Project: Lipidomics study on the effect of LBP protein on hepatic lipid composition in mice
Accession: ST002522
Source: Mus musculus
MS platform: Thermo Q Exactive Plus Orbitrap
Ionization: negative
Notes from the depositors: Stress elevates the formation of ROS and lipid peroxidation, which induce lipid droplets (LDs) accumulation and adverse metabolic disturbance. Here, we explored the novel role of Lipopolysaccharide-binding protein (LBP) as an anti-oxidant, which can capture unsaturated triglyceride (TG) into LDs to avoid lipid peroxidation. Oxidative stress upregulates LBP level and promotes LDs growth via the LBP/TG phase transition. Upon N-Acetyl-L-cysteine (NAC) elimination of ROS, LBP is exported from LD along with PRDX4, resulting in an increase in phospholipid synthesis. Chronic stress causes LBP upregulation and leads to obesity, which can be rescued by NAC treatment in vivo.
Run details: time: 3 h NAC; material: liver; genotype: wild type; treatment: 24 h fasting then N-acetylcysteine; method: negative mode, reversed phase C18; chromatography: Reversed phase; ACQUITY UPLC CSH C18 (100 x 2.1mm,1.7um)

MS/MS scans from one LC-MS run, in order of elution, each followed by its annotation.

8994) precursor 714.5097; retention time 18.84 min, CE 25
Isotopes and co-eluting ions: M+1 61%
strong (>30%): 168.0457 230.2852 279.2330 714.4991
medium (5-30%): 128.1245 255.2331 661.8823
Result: C39H73NO8P-; most likely C39H74NO8P as [M-H]-. No structure assigned. Likely class: Glycerophospholipids.
Assigned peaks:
- 168.0457: C11H6NO-
- 255.2331: C16H31O2-
- 279.2330: C18H31O2-
- 714.4991: precursor

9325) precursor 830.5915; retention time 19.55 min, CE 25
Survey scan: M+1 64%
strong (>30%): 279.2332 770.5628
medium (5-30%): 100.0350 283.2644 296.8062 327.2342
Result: C45H85NO10P-; most likely C44H84NO8P as [M+HCOO]-. No structure assigned. Likely class: Glycerophospholipids.
Assigned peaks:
- 279.2332: C18H31O2-
- 283.2644: C18H35O2-

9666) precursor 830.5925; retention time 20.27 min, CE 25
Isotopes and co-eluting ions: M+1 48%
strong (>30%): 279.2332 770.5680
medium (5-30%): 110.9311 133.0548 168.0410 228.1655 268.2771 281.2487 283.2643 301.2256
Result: phosphatidylcholine; PC 36:2; C44H84NO8P; [M+HCOO]-.
Assigned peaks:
- 279.2332: C18H31O2-
- 281.2487: C18H33O2-
- 283.2643: C18H35O2-
- 770.5680: C43H81NO8P- (loss of C2H4O2)

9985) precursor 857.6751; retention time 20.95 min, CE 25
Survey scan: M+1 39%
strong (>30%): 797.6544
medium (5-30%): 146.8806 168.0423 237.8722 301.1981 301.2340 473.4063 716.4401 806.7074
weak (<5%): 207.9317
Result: sphingomyelin; SM 42:2;O2; C47H93N2O6P; [M+HCOO]-.
Assigned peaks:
- 168.0423: C4H11NO4P-
- 797.6544: C46H90N2O6P- (loss of C2H4O2)

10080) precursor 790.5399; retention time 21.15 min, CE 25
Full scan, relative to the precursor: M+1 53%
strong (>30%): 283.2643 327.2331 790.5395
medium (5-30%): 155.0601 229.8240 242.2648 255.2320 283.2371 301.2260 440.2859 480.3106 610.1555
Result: C45H77NO8P-; most likely C45H78NO8P as [M-H]-. No structure assigned. Likely class: Glycerophospholipids.
Assigned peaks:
- 255.2320: C16H31O2-
- 283.2643: C18H35O2-
- 327.2331: C22H31O2-
- 480.3106: C30H42NO4-
- 790.5395: precursor

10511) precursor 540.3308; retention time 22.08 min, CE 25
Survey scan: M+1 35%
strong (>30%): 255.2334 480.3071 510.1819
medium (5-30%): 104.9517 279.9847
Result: LPC 16:0, C24H50NO7P, [M+HCOO]-; lysophosphatidylcholine by its class-specific fragments.
Assigned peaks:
- 255.2334: C16H31O2-

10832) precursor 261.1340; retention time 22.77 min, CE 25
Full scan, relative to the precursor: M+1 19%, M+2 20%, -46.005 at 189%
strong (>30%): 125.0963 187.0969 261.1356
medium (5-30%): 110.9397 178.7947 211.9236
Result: The ion is C12H21O6-.
Assigned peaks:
- 125.0963: C8H13O- (loss of C4H8O5)
- 187.0969: C9H15O4- (loss of C3H6O2)
- 261.1356: precursor
